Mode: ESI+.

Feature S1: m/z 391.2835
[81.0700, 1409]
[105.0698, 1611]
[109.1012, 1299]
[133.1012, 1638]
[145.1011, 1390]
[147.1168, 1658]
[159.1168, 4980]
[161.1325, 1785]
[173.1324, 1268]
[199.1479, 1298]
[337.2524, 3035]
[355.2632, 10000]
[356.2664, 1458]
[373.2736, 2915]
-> Ion C24H39O4+, likely [M+H]+ of C24H38O4; structure open. Class: Steroids and steroid derivatives. Estimated probability 0.81. Elutes at 4.6 min.
Chance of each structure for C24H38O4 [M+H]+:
CC(CCC(=O)O)C1CCC2C3CC(=O)C4CC(O)CCC4(C)C3CCC12C: 0.09
3beta,7beta-Dihydroxychol-5-en-24-oic Acid, CC(CCC(=O)O)C1CCC2C3C(O)C=C4CC(O)CCC4(C)C3CCC12C: 0.05
something else: 0.86
Peak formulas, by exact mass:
373.2736 = C24H37O3+ (loss of H2O)
355.2632 = C24H35O2+ (loss of 2 H2O)
337.2524 = C24H33O+ (loss of 3 H2O)
199.1479 = C15H19+ (loss of C9H20O4)
173.1324 = C13H17+
161.1325 = C12H17+
159.1168 = C12H15+
147.1168 = C11H15+
145.1011 = C11H13+
133.1012 = C10H13+
109.1012 = C8H13+
105.0698 = C8H9+
81.0700 = C6H9+

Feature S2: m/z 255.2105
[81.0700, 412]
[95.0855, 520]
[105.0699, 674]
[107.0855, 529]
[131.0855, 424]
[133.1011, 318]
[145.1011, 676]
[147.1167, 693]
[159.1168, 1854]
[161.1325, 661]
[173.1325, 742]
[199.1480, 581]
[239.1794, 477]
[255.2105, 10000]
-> The ion is C19H27+. Class: Steroids and steroid derivatives. Estimated probability 1.00. Elutes at 4.6 min.
Chance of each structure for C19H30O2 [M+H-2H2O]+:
CC12C=CCC1C1C(O)CC3CC(O)CCC3(C)C1CC2: 0.10
something else: 0.90
Peak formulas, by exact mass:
255.2105 = C19H27+ precursor
239.1794 = C18H23+ (loss of CH4)
199.1480 = C15H19+ (loss of C4H8)
173.1325 = C13H17+ (loss of C6H10)
161.1325 = C12H17+ (loss of C7H10)
159.1168 = C12H15+ (loss of C7H12)
147.1167 = C11H15+ (loss of C8H12)
145.1011 = C11H13+ (loss of C8H14)
133.1011 = C10H13+ (loss of C9H14)
131.0855 = C10H11+ (loss of C9H16)
107.0855 = C8H11+ (loss of C11H16)
105.0699 = C8H9+ (loss of C11H18)
95.0855 = C7H11+ (loss of C12H16)
81.0700 = C6H9+ (loss of C13H18)

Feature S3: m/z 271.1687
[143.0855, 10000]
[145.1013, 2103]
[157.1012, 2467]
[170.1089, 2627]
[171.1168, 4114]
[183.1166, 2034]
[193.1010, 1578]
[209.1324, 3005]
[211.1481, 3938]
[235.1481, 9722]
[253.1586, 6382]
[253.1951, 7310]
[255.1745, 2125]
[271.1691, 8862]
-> The ion is C18H23O2+. Estimated probability 0.99. Elutes at 4.6 min.
Peak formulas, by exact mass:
271.1691 = C18H23O2+ precursor
253.1586 = C18H21O+ (loss of H2O)
235.1481 = C18H19+ (loss of 2 H2O)
211.1481 = C16H19+ (loss of C2H4O2)
209.1324 = C16H17+ (loss of C2H6O2)
193.1010 = C15H13+ (loss of C3H10O2)
183.1166 = C14H15+ (loss of C4H8O2)
171.1168 = C13H15+ (loss of C5H8O2)
170.1089 = C13H14+•
157.1012 = C12H13+ (loss of C6H10O2)
145.1013 = C11H13+ (loss of C7H10O2)
143.0855 = C11H11+ (loss of C7H12O2)

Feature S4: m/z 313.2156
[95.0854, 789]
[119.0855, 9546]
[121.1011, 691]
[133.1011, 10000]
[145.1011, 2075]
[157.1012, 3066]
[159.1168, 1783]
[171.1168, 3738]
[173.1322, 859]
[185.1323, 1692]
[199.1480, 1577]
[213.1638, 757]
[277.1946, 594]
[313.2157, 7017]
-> Best ion formula, uncertain: C21H29O2+. Estimated probability 0.81. Elutes at 4.6 min.
Peak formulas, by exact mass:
313.2157 = C21H29O2+ precursor
277.1946 = C21H25+ (loss of 2 H2O)
213.1638 = C16H21+ (loss of C5H8O2)
199.1480 = C15H19+ (loss of C6H10O2)
185.1323 = C14H17+ (loss of C7H12O2)
173.1322 = C13H17+ (loss of C8H12O2)
171.1168 = C13H15+ (loss of C8H14O2)
159.1168 = C12H15+ (loss of C9H14O2)
157.1012 = C12H13+ (loss of C9H16O2)
145.1011 = C11H13+ (loss of C10H16O2)
133.1011 = C10H13+ (loss of C11H16O2)
121.1011 = C9H13+ (loss of C12H16O2)
119.0855 = C9H11+ (loss of C12H18O2)
95.0854 = C7H11+

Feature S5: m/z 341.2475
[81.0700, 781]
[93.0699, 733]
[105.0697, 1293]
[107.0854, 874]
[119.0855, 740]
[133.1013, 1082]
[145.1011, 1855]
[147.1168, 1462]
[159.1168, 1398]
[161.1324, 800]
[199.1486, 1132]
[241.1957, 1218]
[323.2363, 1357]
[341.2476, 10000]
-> The ion is C23H33O2+. Class: Steroids and steroid derivatives. Estimated probability 1.00. Elutes at 4.7 min.
Peak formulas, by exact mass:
341.2476 = C23H33O2+ precursor
323.2363 = C23H31O+ (loss of H2O)
241.1957 = C18H25+ (loss of C5H8O2)
199.1486 = C15H19+ (loss of C8H14O2)
161.1324 = C12H17+ (loss of C11H16O2)
159.1168 = C12H15+ (loss of C11H18O2)
147.1168 = C11H15+ (loss of C12H18O2)
145.1011 = C11H13+ (loss of C12H20O2)
133.1013 = C10H13+
119.0855 = C9H11+
107.0854 = C8H11+
105.0697 = C8H9+
93.0699 = C7H9+
81.0700 = C6H9+

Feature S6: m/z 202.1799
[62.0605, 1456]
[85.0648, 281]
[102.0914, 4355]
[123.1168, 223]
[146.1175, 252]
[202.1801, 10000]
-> [M+H]+ of 4-Hydroxy-1-(2-hydroxyethyl)-2,2,6,6-tetramethylpiperidine (C11H23NO2); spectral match. CC1(C)CC(O)CC(C)(C)N1CCO Regioisomers cannot be ruled out by MS2. Elutes at 0.3 min.
Peak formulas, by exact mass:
202.1801 = C11H24NO2+ precursor
146.1175 = C7H16NO2+ (loss of C4H8)
123.1168 = C9H15+ (loss of C2H9NO2)
102.0914 = C5H12NO+ (loss of C6H12O)
85.0648 = C5H9O+ (loss of C6H15NO)
62.0605 = C2H8NO+ (loss of C9H16O)

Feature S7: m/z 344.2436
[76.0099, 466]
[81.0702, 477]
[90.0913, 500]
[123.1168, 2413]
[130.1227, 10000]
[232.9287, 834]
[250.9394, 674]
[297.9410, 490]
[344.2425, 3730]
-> Ion C18H34NO5+, likely [M+H]+ of C18H33NO5; structure open. Estimated probability 0.90. Elutes at 3.0 min.
Peak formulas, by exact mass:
344.2425 = C18H34NO5+ precursor
130.1227 = C7H16NO+
123.1168 = C9H15+
90.0913 = C4H12NO+
81.0702 = C6H9+

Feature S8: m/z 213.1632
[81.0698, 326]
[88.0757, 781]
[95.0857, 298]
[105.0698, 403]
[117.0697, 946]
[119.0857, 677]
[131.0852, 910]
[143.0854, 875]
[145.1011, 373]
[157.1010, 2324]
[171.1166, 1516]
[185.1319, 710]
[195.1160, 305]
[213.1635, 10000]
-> The ion is C16H21+. Estimated probability 1.00. Elutes at 4.5 min.
Peak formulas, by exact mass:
213.1635 = C16H21+ precursor
185.1319 = C14H17+ (loss of C2H4)
171.1166 = C13H15+ (loss of C3H6)
157.1010 = C12H13+ (loss of C4H8)
145.1011 = C11H13+ (loss of C5H8)
143.0854 = C11H11+ (loss of C5H10)
131.0852 = C10H11+ (loss of C6H10)
119.0857 = C9H11+ (loss of C7H10)
117.0697 = C9H9+ (loss of C7H12)
105.0698 = C8H9+ (loss of C8H12)
95.0857 = C7H11+ (loss of C9H10)
81.0698 = C6H9+ (loss of C10H12)

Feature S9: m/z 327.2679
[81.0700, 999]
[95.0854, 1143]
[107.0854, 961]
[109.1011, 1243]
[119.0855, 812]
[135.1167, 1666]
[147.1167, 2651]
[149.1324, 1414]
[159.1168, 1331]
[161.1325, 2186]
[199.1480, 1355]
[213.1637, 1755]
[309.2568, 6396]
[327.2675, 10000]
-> Level 3: related to the [M+H-2H2O]+ ion of Lithocholic acid, CC(CCC(=O)O)C1CCC2C3CCC4CC(O)CCC4(C)C3CCC12C, with -CH2 (-14.0157 Da). That gives C23H35O+. Treat the relationship as a lead only. Elutes at 4.6 min.
Peak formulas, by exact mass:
327.2675 = C23H35O+ precursor
309.2568 = C23H33+ (loss of H2O)
213.1637 = C16H21+ (loss of C7H14O)
199.1480 = C15H19+ (loss of C8H16O)
161.1325 = C12H17+ (loss of C11H18O)
159.1168 = C12H15+ (loss of C11H20O)
149.1324 = C11H17+ (loss of C12H18O)
147.1167 = C11H15+ (loss of C12H20O)
135.1167 = C10H15+ (loss of C13H20O)
119.0855 = C9H11+
109.1011 = C8H13+
107.0854 = C8H11+
95.0854 = C7H11+
81.0700 = C6H9+

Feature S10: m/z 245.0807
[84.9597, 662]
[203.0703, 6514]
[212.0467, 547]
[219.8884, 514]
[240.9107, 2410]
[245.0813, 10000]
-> Ion C14H13O4+, likely [M+H]+ of C14H12O4; structure open. Estimated probability 0.96. Elutes at 3.8 min.
Peak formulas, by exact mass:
245.0813 = C14H13O4+ precursor
203.0703 = C12H11O3+ (loss of C2H2O)

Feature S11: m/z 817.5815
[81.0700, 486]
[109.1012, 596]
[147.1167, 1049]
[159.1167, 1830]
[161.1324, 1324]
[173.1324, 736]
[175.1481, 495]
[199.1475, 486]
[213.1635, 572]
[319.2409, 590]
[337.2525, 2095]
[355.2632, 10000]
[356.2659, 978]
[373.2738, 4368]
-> The ion is C48H81O10+. Class: Steroids and steroid derivatives. Estimated probability 1.00. Elutes at 4.6 min.
Chance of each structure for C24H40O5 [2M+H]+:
Muricholic acid, CC(CCC(=O)O)C1CCC2C3C(O)C(O)C4CC(O)CCC4(C)C3CCC12C: 0.30
something else: 0.70
Peak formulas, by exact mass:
373.2738 = C24H37O3+
355.2632 = C24H35O2+
337.2525 = C24H33O+
319.2409 = C24H31+
213.1635 = C16H21+
199.1475 = C15H19+
175.1481 = C13H19+
173.1324 = C13H17+
161.1324 = C12H17+
159.1167 = C12H15+
147.1167 = C11H15+
109.1012 = C8H13+
81.0700 = C6H9+

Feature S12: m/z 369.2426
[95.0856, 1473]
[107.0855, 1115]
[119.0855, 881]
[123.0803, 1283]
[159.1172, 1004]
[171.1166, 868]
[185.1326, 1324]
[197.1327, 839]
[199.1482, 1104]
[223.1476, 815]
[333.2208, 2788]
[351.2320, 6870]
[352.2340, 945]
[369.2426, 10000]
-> The ion is C24H33O3+. Estimated probability 0.99. Elutes at 4.4 min.
Peak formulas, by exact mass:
369.2426 = C24H33O3+ precursor
351.2320 = C24H31O2+ (loss of H2O)
333.2208 = C24H29O+ (loss of 2 H2O)
223.1476 = C17H19+ (loss of C7H14O3)
199.1482 = C15H19+ (loss of C9H14O3)
197.1327 = C15H17+ (loss of C9H16O3)
185.1326 = C14H17+ (loss of C10H16O3)
171.1166 = C13H15+ (loss of C11H18O3)
159.1172 = C12H15+
123.0803 = C8H11O+
119.0855 = C9H11+
107.0855 = C8H11+
95.0856 = C7H11+

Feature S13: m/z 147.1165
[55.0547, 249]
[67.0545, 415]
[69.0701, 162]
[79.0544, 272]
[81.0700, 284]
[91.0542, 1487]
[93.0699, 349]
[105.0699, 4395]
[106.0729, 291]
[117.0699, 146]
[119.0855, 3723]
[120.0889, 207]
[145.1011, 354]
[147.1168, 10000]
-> The ion is C11H15+. Estimated probability 1.00. Possibly an in-source product of S9. Elutes at 4.6 min.
Peak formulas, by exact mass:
147.1168 = C11H15+ precursor
119.0855 = C9H11+ (loss of C2H4)
105.0699 = C8H9+ (loss of C3H6)
93.0699 = C7H9+ (loss of C4H6)
91.0542 = C7H7+ (loss of C4H8)
81.0700 = C6H9+ (loss of C5H6)
79.0544 = C6H7+ (loss of C5H8)
67.0545 = C5H7+ (loss of C6H8)
55.0547 = C4H7+ (loss of C7H8)

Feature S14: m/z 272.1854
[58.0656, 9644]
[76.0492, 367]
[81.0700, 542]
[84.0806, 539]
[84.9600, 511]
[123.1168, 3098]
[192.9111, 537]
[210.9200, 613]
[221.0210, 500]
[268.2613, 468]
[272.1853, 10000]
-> Ion C14H26NO4+, likely [M+H]+ of C14H25NO4; structure open. Class: Fatty Acyls. Estimated probability 0.95. Elutes at 2.2 min.
Chance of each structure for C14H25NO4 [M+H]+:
COC(=O)CCC(=O)OC1CC(C)(C)NC(C)(C)C1: 0.25
CC1(C)CC(OC(=O)CCCC(=O)O)CC(C)(C)N1: 0.23
CC(CC(=O)OC1CC(C)(C)NC(C)(C)C1)C(=O)O: 0.04
something else: 0.48
Peak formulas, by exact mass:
272.1853 = C14H26NO4+ precursor
123.1168 = C9H15+ (loss of C5H11NO4)
84.0806 = C5H10N+ (loss of C9H16O4)
81.0700 = C6H9+ (loss of C8H17NO4)
58.0656 = C3H8N+

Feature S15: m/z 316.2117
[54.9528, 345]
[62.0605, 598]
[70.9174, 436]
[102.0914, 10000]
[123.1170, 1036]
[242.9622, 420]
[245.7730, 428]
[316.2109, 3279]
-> Ion C16H30NO5+, likely [M+H]+ of C16H29NO5; structure open. Class: Fatty Acyls. Estimated probability 0.93. Elutes at 2.0 min.
Chance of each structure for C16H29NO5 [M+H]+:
COC(=O)CCC(=O)OCCN1C(C)(C)CC(O)CC1(C)C: 0.10
CC1(C)CC(OC(=O)CCCC(=O)O)CC(C)(C)N1CCO (in silico): 0.04
COC(=O)CCC(=O)OC1CC(C)(C)N(CCO)C(C)(C)C1 (in silico): 0.04
something else: 0.82
Peak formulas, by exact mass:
316.2109 = C16H30NO5+ precursor
123.1170 = C9H15+ (loss of C7H15NO5)
102.0914 = C5H12NO+
62.0605 = C2H8NO+

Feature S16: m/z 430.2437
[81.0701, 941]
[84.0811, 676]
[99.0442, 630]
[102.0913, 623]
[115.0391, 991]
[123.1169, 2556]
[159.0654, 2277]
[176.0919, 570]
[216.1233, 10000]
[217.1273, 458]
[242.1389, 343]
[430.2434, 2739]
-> The ion is C21H36NO8+. Class: Carboxylic acids and derivatives. Estimated probability 0.99. Elutes at 3.1 min.
Peak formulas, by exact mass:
430.2434 = C21H36NO8+ precursor
216.1233 = C10H18NO4+
176.0919 = C7H14NO4+
159.0654 = C7H11O4+
123.1169 = C9H15+
115.0391 = C5H7O3+
102.0913 = C5H12NO+
99.0442 = C5H7O2+
84.0811 = C5H10N+
81.0701 = C6H9+

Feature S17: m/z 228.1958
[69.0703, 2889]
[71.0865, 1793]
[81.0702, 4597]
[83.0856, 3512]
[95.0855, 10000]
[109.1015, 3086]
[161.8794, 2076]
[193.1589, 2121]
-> The ion is C13H26NO2+. Estimated probability 1.00. Elutes at 4.7 min.
Peak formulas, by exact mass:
193.1589 = C13H21O+ (loss of H2O + NH3)
109.1015 = C8H13+ (loss of C5H13NO2)
95.0855 = C7H11+ (loss of C6H15NO2)
83.0856 = C6H11+ (loss of C7H15NO2)
81.0702 = C6H9+ (loss of C7H17NO2)
71.0865 = C5H11+ (loss of C8H15NO2)
69.0703 = C5H9+ (loss of C8H17NO2)

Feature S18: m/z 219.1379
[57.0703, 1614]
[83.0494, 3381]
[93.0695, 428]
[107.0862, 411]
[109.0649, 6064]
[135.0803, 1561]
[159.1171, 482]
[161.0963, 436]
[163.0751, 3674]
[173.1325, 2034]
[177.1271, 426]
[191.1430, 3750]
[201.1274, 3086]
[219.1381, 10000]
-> The ion is C14H19O2+. Estimated probability 1.00. Elutes at 4.8 min.
Peak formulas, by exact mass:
219.1381 = C14H19O2+ precursor
201.1274 = C14H17O+ (loss of H2O)
191.1430 = C13H19O+ (loss of CO)
177.1271 = C12H17O+ (loss of C2H2O)
173.1325 = C13H17+ (loss of CH2O2)
163.0751 = C10H11O2+ (loss of C4H8)
161.0963 = C11H13O+ (loss of C3H6O)
159.1171 = C12H15+ (loss of C2H4O2)
135.0803 = C9H11O+ (loss of C5H8O)
109.0649 = C7H9O+ (loss of C7H10O)
107.0862 = C8H11+ (loss of C6H8O2)
93.0695 = C7H9+ (loss of C7H10O2)
83.0494 = C5H7O+ (loss of C9H12O)
57.0703 = C4H9+ (loss of C10H10O2)

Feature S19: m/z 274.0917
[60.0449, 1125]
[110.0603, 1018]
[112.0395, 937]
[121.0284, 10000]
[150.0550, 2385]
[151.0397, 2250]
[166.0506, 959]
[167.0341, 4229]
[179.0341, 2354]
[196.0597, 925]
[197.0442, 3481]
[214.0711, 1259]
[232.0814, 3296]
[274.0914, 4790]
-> The ion is C11H16NO7+. Class: Organooxygen compounds. Estimated probability 1.00. Elutes at 0.2 min.
Peak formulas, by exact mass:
274.0914 = C11H16NO7+ precursor
232.0814 = C9H14NO6+ (loss of C2H2O)
214.0711 = C9H12NO5+ (loss of C2H4O2)
197.0442 = C9H9O5+ (loss of C2H7NO2)
196.0597 = C9H10NO4+ (loss of C2H6O3)
179.0341 = C9H7O4+ (loss of C2H9NO3)
167.0341 = C8H7O4+ (loss of C3H9NO3)
166.0506 = C8H8NO3+ (loss of C3H8O4)
151.0397 = C8H7O3+ (loss of C3H9NO4)
150.0550 = C8H8NO2+ (loss of C3H8O5)
121.0284 = C7H5O2+ (loss of C4H11NO5)
112.0395 = C5H6NO2+ (loss of C6H10O5)
110.0603 = C6H8NO+ (loss of C5H8O6)
60.0449 = C2H6NO+

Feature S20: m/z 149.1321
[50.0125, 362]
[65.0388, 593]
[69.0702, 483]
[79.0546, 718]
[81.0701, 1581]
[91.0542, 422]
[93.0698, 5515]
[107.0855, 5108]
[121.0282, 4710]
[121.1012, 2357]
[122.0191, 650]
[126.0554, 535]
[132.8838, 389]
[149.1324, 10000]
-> The ion is C11H17+. Estimated probability 1.00. Elutes at 4.5 min.
Peak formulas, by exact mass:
149.1324 = C11H17+ precursor
121.1012 = C9H13+ (loss of C2H4)
107.0855 = C8H11+ (loss of C3H6)
93.0698 = C7H9+ (loss of C4H8)
91.0542 = C7H7+ (loss of C4H10)
81.0701 = C6H9+ (loss of C5H8)
79.0546 = C6H7+ (loss of C5H10)
69.0702 = C5H9+ (loss of C6H8)
65.0388 = C5H5+ (loss of C6H12)

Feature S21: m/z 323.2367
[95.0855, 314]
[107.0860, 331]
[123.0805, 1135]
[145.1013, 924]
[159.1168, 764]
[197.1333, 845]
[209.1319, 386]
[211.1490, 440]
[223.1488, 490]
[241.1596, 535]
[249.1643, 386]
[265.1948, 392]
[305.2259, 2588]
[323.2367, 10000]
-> The ion is C23H31O+. Class: Steroids and steroid derivatives. Estimated probability 0.96. Elutes at 4.2 min.
Peak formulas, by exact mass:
323.2367 = C23H31O+ precursor
305.2259 = C23H29+ (loss of H2O)
265.1948 = C20H25+ (loss of C3H6O)
249.1643 = C19H21+ (loss of C4H10O)
241.1596 = C17H21O+ (loss of C6H10)
223.1488 = C17H19+ (loss of C6H12O)
211.1490 = C16H19+ (loss of C7H12O)
209.1319 = C16H17+ (loss of C7H14O)
197.1333 = C15H17+ (loss of C8H14O)
159.1168 = C12H15+ (loss of C11H16O)
145.1013 = C11H13+ (loss of C12H18O)
123.0805 = C8H11O+
107.0860 = C8H11+
95.0855 = C7H11+

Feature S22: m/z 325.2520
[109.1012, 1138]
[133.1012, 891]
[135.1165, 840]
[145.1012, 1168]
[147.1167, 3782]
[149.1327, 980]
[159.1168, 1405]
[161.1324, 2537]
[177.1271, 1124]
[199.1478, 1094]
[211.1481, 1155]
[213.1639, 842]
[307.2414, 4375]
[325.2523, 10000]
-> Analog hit: pregnenolone | CC(=O)C1CCC2C3CC=C4CC(O)CCC4(C)C3CCC12C | [M+H-H2O]+ | delta +26.0157 | +C2H2. Ion formula C23H33O+. Reads as C2H2 more (two carbons and a double bond). The formula is firmer than the structure. Elutes at 4.6 min.
Peak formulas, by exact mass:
325.2523 = C23H33O+ precursor
307.2414 = C23H31+ (loss of H2O)
213.1639 = C16H21+ (loss of C7H12O)
211.1481 = C16H19+ (loss of C7H14O)
199.1478 = C15H19+ (loss of C8H14O)
177.1271 = C12H17O+ (loss of C11H16)
161.1324 = C12H17+ (loss of C11H16O)
159.1168 = C12H15+ (loss of C11H18O)
149.1327 = C11H17+ (loss of C12H16O)
147.1167 = C11H15+ (loss of C12H18O)
145.1012 = C11H13+ (loss of C12H20O)
135.1165 = C10H15+ (loss of C13H18O)
133.1012 = C10H13+ (loss of C13H20O)
109.1012 = C8H13+

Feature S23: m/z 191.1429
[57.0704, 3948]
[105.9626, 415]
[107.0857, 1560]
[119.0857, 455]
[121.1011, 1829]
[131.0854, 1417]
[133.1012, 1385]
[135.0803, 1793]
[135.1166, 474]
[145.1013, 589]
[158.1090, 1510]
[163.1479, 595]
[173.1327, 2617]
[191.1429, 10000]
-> The ion is C13H19O+. Estimated probability 1.00. Elutes at 4.8 min.
Peak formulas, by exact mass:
191.1429 = C13H19O+ precursor
173.1327 = C13H17+ (loss of H2O)
163.1479 = C12H19+ (loss of CO)
158.1090 = C12H14+•
145.1013 = C11H13+ (loss of C2H6O)
135.1166 = C10H15+ (loss of C3H4O)
135.0803 = C9H11O+ (loss of C4H8)
133.1012 = C10H13+ (loss of C3H6O)
131.0854 = C10H11+ (loss of C3H8O)
121.1011 = C9H13+ (loss of C4H6O)
119.0857 = C9H11+ (loss of C4H8O)
107.0857 = C8H11+ (loss of C5H8O)
57.0704 = C4H9+ (loss of C9H10O)

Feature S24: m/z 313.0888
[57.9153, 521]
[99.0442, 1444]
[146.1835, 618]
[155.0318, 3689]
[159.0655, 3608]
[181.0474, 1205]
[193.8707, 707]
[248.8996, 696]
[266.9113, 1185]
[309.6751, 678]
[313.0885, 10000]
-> Ion C12H18NaO8+, likely [M+Na]+ of C12H18O8; structure open. Estimated probability 0.95. Elutes at 3.6 min.
Chance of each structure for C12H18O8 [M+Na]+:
COC(=O)CCC(=O)OCCOC(=O)CCC(=O)OC: 0.17
2-(2-acetyloxypropanoyloxy)ethyl 2-acetyloxypropanoate, CC(=O)OC(C)C(=O)OCCOC(=O)C(C)OC(C)=O: 0.11
2,3-diacetyloxypropyl 2-acetyloxypropanoate, CC(=O)OCC(COC(=O)C(C)OC(C)=O)OC(C)=O: 0.10
2-(3-acetyloxypropanoyloxy)ethyl 3-acetyloxypropanoate, CC(=O)OCCC(=O)OCCOC(=O)CCOC(C)=O: 0.09
something else: 0.53
Peak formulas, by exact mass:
313.0885 = C12H18NaO8+ precursor
181.0474 = C7H10NaO4+ (loss of C5H8O4)
159.0655 = C7H11O4+ (loss of C5H7NaO4)
155.0318 = C5H8NaO4+ (loss of C7H10O4)
99.0442 = C5H7O2+

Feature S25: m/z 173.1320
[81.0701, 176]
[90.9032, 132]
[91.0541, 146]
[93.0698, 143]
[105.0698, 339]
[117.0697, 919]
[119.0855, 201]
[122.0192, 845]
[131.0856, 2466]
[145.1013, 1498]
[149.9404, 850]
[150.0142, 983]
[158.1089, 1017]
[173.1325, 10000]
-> The ion is C13H17+. Estimated probability 1.00. Elutes at 4.5 min.
Chance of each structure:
4,6,7-trimethyl-1,2,3,4-tetrahydronaphthalen-1-ol, Cc1cc2c(cc1C)C(O)CCC2C as [M+H-H2O]+: 0.05
2,2,4,7-tetramethyl-1,3-dihydroinden-1-ol, Cc1ccc(C)c2c1CC(C)(C)C2O as [M+H-H2O]+: 0.04
1,1,6-Trimethyl-1,2-dihydronaphthalene, Cc1ccc2c(c1)C=CCC2(C)C as [M+H]+: 0.03
something else: 0.88
Peak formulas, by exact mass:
173.1325 = C13H17+ precursor
158.1089 = C12H14+•
145.1013 = C11H13+ (loss of C2H4)
131.0856 = C10H11+ (loss of C3H6)
119.0855 = C9H11+ (loss of C4H6)
117.0697 = C9H9+ (loss of C4H8)
105.0698 = C8H9+ (loss of C5H8)
93.0698 = C7H9+ (loss of C6H8)
91.0541 = C7H7+ (loss of C6H10)
81.0701 = C6H9+ (loss of C7H8)

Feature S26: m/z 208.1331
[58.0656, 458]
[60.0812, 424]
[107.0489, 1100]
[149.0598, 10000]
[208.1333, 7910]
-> The ion is C12H18NO2+. Estimated probability 1.00. Elutes at 0.3 min.
Peak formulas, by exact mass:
208.1333 = C12H18NO2+ precursor
149.0598 = C9H9O2+ (loss of C3H9N)
107.0489 = C7H7O+ (loss of C5H11NO)
60.0812 = C3H10N+ (loss of C9H8O2)
58.0656 = C3H8N+ (loss of C9H10O2)

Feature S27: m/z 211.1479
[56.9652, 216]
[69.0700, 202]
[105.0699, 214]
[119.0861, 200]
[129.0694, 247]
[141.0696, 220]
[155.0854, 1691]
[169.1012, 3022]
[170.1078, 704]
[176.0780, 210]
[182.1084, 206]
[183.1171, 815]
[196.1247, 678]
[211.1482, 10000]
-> The ion is C16H19+. Estimated probability 1.00. Elutes at 4.6 min.
Peak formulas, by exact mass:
211.1482 = C16H19+ precursor
196.1247 = C15H16+•
183.1171 = C14H15+ (loss of C2H4)
169.1012 = C13H13+ (loss of C3H6)
155.0854 = C12H11+ (loss of C4H8)
141.0696 = C11H9+ (loss of C5H10)
129.0694 = C10H9+ (loss of C6H10)
119.0861 = C9H11+ (loss of C7H8)
105.0699 = C8H9+ (loss of C8H10)
69.0700 = C5H9+ (loss of C11H10)

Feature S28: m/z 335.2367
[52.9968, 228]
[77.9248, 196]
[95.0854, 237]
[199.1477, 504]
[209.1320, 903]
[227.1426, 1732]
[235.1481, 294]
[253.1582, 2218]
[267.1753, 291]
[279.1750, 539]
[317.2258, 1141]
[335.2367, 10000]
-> Best ion formula, uncertain: C24H31O+. Estimated probability 0.70. Elutes at 4.3 min.
Peak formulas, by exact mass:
335.2367 = C24H31O+ precursor
317.2258 = C24H29+ (loss of H2O)
279.1750 = C20H23O+ (loss of C4H8)
267.1753 = C19H23O+ (loss of C5H8)
253.1582 = C18H21O+ (loss of C6H10)
235.1481 = C18H19+ (loss of C6H12O)
227.1426 = C16H19O+ (loss of C8H12)
209.1320 = C16H17+ (loss of C8H14O)
199.1477 = C15H19+ (loss of C9H12O)
95.0854 = C7H11+

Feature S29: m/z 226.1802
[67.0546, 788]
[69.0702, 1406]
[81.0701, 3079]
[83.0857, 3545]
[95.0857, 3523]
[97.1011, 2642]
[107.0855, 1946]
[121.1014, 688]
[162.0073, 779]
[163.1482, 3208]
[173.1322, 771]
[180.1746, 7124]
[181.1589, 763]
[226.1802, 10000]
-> The ion is C13H24NO2+. Estimated probability 1.00. Elutes at 4.3 min.
Peak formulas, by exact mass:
226.1802 = C13H24NO2+ precursor
181.1589 = C12H21O+ (loss of CH3NO)
180.1746 = C12H22N+ (loss of CH2O2)
173.1322 = C13H17+ (loss of 2 H2O + NH3)
163.1482 = C12H19+ (loss of CH5NO2)
121.1014 = C9H13+ (loss of C4H11NO2)
107.0855 = C8H11+ (loss of C5H13NO2)
97.1011 = C7H13+ (loss of C6H11NO2)
95.0857 = C7H11+ (loss of C6H13NO2)
83.0857 = C6H11+ (loss of C7H13NO2)
81.0701 = C6H9+ (loss of C7H15NO2)
69.0702 = C5H9+ (loss of C8H15NO2)
67.0546 = C5H7+ (loss of C8H17NO2)

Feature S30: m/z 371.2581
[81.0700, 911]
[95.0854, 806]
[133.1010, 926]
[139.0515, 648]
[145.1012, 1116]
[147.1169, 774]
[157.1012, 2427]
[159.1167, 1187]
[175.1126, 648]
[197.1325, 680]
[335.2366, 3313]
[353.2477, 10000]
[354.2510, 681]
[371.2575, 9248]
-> The ion is C24H35O3+. Class: Steroids and steroid derivatives. Estimated probability 1.00. Elutes at 4.9 min.
Peak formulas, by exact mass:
371.2575 = C24H35O3+ precursor
353.2477 = C24H33O2+ (loss of H2O)
335.2366 = C24H31O+ (loss of 2 H2O)
197.1325 = C15H17+ (loss of C9H18O3)
175.1126 = C12H15O+ (loss of C12H20O2)
159.1167 = C12H15+
157.1012 = C12H13+
147.1169 = C11H15+
145.1012 = C11H13+
133.1010 = C10H13+
95.0854 = C7H11+
81.0700 = C6H9+

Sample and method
MS platform: Q Exactive
Study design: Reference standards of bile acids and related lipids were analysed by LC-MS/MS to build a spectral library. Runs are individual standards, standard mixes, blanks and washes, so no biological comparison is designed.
Run type: standard
Method: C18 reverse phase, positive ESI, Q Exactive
Dataset: ONR Primary Bile acids
Keywords: GNPS, Metabolomics, Bile acids
Repository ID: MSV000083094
